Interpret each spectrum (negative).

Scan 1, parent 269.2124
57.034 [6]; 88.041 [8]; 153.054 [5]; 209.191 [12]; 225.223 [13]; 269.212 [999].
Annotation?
Ion formula C16H29O3-; adduct and structure open. Confidence 0.98. CE 27.5.
Assigned peaks: 57.034: C3H5O-; 209.191: C14H25O- (C2H4O2 lost); 225.223: C15H29O- (CO2 lost); 269.212: precursor

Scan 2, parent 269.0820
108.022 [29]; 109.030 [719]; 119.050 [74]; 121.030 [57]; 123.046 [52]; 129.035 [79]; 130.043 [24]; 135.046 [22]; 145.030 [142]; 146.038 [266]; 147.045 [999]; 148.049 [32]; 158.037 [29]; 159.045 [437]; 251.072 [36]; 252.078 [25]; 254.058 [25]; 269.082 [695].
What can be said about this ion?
Ion formula C16H13O4-; adduct and structure open. Confidence 1.00. CE 27.5.
Assigned peaks: 109.030: C6H5O2-; 119.050: C8H7O-; 121.030: C7H5O2-; 123.046: C7H7O2-; 129.035: C9H5O-; 145.030: C9H5O2-; 146.038: C9H6O2-•; 147.045: C9H7O2-; 159.045: C10H7O2-; 269.082: precursor

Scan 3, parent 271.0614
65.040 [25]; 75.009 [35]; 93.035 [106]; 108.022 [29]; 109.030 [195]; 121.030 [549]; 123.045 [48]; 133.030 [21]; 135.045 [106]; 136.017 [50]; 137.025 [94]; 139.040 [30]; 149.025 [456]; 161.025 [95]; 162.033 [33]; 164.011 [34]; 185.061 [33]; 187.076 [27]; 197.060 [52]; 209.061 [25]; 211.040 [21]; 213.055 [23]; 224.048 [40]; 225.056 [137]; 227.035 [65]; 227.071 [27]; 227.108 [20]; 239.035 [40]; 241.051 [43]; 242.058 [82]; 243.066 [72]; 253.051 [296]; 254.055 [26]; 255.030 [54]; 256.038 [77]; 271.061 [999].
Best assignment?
Ion formula C15H11O5-; adduct and structure open. Confidence 1.00. CE 27.5.
Assigned peaks: 65.040: C5H5-; 75.009: C2H3O3-; 93.035: C6H5O-; 109.030: C6H5O2-; 121.030: C7H5O2-; 123.045: C7H7O2-; 135.045: C8H7O2-; 137.025: C7H5O3-; 139.040: C7H7O3-; 149.025: C8H5O3-; 161.025: C9H5O3-; 185.061: C12H9O2- (C3H2O3 lost); 187.076: C12H11O2- (C3O3 lost); 209.061: C14H9O2- (CH2O3 lost); 213.055: C13H9O3- (C2H2O2 lost); 225.056: C14H9O3- (CH2O2 lost); 227.035: C13H7O4- (C2H4O lost); 227.071: C14H11O3- (CO2 lost); 241.051: C14H9O4- (CH2O lost); 242.058: C14H10O4-•; 243.066: C14H11O4- (CO lost); 253.051: C15H9O4- (H2O lost); 256.038: C14H8O5-•; 271.061: precursor

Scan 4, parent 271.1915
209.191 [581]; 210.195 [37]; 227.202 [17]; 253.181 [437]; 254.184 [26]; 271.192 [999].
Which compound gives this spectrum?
Ion formula C15H27O4-; adduct and structure open. Likely class: Fatty Acyls. Confidence 1.00. CE 27.5.
Assigned peaks: 209.191: C14H25O- (CH2O3 lost); 253.181: C15H25O3- (H2O lost); 271.192: precursor

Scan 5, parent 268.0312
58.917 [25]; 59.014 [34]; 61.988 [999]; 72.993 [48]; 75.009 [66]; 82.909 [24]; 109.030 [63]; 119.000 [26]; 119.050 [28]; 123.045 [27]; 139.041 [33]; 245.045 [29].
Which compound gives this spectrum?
Level 4: C7H10NO10-. CE 27.5.
Assigned peaks: 72.993: C2HO3-; 75.009: C2H3O3-; 109.030: C6H5O2-

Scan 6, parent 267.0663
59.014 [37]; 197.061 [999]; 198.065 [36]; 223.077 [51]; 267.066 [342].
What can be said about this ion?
C16H11O4-; most likely C16H12O4 as [M-H]-. No structure assigned. Likely class: Benzene and substituted derivatives. Confidence 0.89. CE 27.5.
Assigned peaks: 197.061: C13H9O2- (C3H2O2 lost); 223.077: C15H11O2- (CO2 lost); 267.066: precursor

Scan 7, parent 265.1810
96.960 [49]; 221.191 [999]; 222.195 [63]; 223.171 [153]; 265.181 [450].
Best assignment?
C16H25O3-; most likely C16H26O3 as [M-H]-. No structure assigned. Likely class: Pyrans. Confidence 1.00. CE 27.5.
Assigned peaks: 221.191: C15H25O- (CO2 lost); 223.171: C14H23O2- (C2H2O lost); 265.181: precursor
Possible structures for C16H26O3 [M-H]- (probability): 4-hydroxy-6-undecylpyran-2-one, CCCCCCCCCCCc1cc(O)cc(=O)o1 (22%); 4-hydroxy-6-(2-methyldecyl)-pyran-2-one, CCCCCCCCC(C)Cc1cc(O)cc(=O)o1 (17%); not listed (61%)

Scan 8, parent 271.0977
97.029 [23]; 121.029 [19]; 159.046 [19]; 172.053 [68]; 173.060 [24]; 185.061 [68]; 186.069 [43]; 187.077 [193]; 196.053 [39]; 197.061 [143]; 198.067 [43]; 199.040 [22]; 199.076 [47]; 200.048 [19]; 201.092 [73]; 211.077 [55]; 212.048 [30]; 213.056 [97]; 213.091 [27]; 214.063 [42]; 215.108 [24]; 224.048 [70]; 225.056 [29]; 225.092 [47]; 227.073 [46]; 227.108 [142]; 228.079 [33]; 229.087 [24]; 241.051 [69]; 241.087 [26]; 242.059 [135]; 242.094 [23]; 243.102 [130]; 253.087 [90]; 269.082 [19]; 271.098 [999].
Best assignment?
Ion formula C16H15O4-; adduct and structure open. Confidence 1.00. CE 27.5.
Assigned peaks: 97.029: C5H5O2-; 121.029: C7H5O2-; 159.046: C10H7O2-; 172.053: C11H8O2-•; 173.060: C11H9O2- (C5H6O2 lost); 185.061: C12H9O2- (C4H6O2 lost); 186.069: C12H10O2-•; 187.077: C12H11O2- (C4H4O2 lost); 196.053: C13H8O2-•; 197.061: C13H9O2- (C3H6O2 lost); 199.040: C12H7O3- (C4H8O lost); 199.076: C13H11O2- (C3H4O2 lost); 201.092: C13H13O2- (C3H2O2 lost); 211.077: C14H11O2- (C2H4O2 lost); 212.048: C13H8O3-•; 213.056: C13H9O3- (C3H6O lost); 214.063: C13H10O3-•; 215.108: C14H15O2- (C2O2 lost); 224.048: C14H8O3-•; 225.056: C14H9O3- (C2H6O lost); 225.092: C15H13O2- (CH2O2 lost); 227.073: C14H11O3- (C2H4O lost); 227.108: C15H15O2- (CO2 lost); 229.087: C14H13O3- (C2H2O lost); 241.051: C14H9O4- (C2H6 lost); 241.087: C15H13O3- (CH2O lost); 242.059: C14H10O4-•; 243.102: C15H15O3- (CO lost); 253.087: C16H13O3- (H2O lost); 271.098: precursor

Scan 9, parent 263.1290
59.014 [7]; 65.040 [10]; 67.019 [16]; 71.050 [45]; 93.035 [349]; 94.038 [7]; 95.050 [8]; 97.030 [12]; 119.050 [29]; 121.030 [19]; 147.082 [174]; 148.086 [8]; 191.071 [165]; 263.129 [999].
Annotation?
Ion formula C15H19O4-; adduct and structure open. Confidence 1.00. CE 27.5.
Assigned peaks: 67.019: C4H3O-; 71.050: C4H7O-; 93.035: C6H5O-; 119.050: C8H7O-; 121.030: C7H5O2-; 147.082: C10H11O-; 191.071: C11H11O3- (C4H8O lost); 263.129: precursor

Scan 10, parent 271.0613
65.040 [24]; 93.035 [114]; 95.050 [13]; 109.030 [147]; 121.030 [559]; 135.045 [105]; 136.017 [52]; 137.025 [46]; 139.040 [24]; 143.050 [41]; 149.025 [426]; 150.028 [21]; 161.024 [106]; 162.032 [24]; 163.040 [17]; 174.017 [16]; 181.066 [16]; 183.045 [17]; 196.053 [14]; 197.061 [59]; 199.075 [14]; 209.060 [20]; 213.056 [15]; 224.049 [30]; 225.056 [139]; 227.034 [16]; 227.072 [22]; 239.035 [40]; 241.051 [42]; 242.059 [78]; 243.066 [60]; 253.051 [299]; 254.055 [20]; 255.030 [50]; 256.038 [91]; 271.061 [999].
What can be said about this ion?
Ion formula C15H11O5-; adduct and structure open. Confidence 1.00. CE 27.5.
Assigned peaks: 65.040: C5H5-; 93.035: C6H5O-; 109.030: C6H5O2-; 121.030: C7H5O2-; 135.045: C8H7O2-; 137.025: C7H5O3-; 139.040: C7H7O3-; 143.050: C10H7O-; 149.025: C8H5O3-; 161.024: C9H5O3-; 197.061: C13H9O2- (C2H2O3 lost); 225.056: C14H9O3- (CH2O2 lost); 241.051: C14H9O4- (CH2O lost); 242.059: C14H10O4-•; 253.051: C15H9O4- (H2O lost); 256.038: C14H8O5-•; 271.061: precursor

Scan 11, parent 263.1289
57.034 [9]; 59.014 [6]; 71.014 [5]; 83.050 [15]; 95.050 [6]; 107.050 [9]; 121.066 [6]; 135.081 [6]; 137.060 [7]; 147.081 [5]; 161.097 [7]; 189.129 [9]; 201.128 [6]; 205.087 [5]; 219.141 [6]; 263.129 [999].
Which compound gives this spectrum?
Ion formula C15H19O4-; adduct and structure open. Confidence 1.00. CE 27.5.
Assigned peaks: 57.034: C3H5O-; 59.014: C2H3O2-; 71.014: C3H3O2-; 83.050: C5H7O-; 95.050: C6H7O-; 107.050: C7H7O-; 121.066: C8H9O-; 135.081: C9H11O-; 137.060: C8H9O2-; 161.097: C11H13O-; 189.129: C13H17O- (C2H2O3 lost); 205.087: C12H13O3- (C3H6O lost); 263.129: precursor

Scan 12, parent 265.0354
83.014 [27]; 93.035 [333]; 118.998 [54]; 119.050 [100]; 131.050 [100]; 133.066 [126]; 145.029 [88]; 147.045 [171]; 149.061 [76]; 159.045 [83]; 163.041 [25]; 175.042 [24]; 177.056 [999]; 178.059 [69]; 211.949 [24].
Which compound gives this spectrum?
C12H9O7-; most likely C12H10O7 as [M-H]-. No structure assigned. Confidence 1.00. CE 27.5.
Assigned peaks: 93.035: C6H5O-; 118.998: C3H3O5-; 119.050: C8H7O-; 131.050: C9H7O-; 133.066: C9H9O-; 145.029: C9H5O2-; 147.045: C9H7O2-; 149.061: C9H9O2-; 159.045: C10H7O2-; 177.056: C10H9O3- (C2O4 lost)
Possible structures for C12H10O7 [M-H]- (probability): O=C(O)C(O)(C(=O)O)C(=O)C=Cc1ccc(O)cc1 (10%); not listed (90%)

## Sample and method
Organism listed for the study: Nephrolepis auriculata
Mass spectrometer: Q Exactive
Data set: Reference metabolome of Nephrolepis auriculata, several tissues, redundant spectra removed
